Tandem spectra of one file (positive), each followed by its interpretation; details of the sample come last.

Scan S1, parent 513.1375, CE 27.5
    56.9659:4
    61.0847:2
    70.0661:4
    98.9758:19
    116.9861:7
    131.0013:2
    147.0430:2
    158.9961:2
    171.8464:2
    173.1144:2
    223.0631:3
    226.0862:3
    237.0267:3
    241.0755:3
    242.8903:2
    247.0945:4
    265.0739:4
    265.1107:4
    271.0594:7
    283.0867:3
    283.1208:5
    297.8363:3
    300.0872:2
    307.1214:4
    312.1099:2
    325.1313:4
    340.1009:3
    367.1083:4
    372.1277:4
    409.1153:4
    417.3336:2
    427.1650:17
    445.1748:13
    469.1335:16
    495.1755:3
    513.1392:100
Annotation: Unknown.

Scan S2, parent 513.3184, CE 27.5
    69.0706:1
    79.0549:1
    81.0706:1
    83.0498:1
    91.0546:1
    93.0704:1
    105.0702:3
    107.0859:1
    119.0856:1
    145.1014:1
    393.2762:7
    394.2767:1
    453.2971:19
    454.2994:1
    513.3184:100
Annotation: Ion C29H46NaO6+, likely [M+Na]+ of C29H46O6; structure open. Confidence 0.99.
Possible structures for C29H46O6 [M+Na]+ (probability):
18% Chenodeoxycholic acid diacetate methyl ester, COC(=O)CCC(C)C1CCC2C3C(OC(C)=O)CC4CC(OC(C)=O)CCC4(C)C3CCC12C
82% not listed

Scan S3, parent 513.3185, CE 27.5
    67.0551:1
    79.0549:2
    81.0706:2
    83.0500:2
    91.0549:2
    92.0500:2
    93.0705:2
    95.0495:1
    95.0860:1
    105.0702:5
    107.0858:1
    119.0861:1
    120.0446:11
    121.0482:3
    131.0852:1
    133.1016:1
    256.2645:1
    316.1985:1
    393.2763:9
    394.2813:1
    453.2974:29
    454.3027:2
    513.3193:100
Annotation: Ion C29H46NaO6+, likely [M+Na]+ of C29H46O6; structure open. Class: Steroids and steroid derivatives. Confidence 0.96.
Possible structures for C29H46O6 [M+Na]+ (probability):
18% Chenodeoxycholic acid diacetate methyl ester, COC(=O)CCC(C)C1CCC2C3C(OC(C)=O)CC4CC(OC(C)=O)CCC4(C)C3CCC12C
82% not listed

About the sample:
Organism listed for the study: Scutellaria barbata
Mass spectrometer: Q Exactive
Data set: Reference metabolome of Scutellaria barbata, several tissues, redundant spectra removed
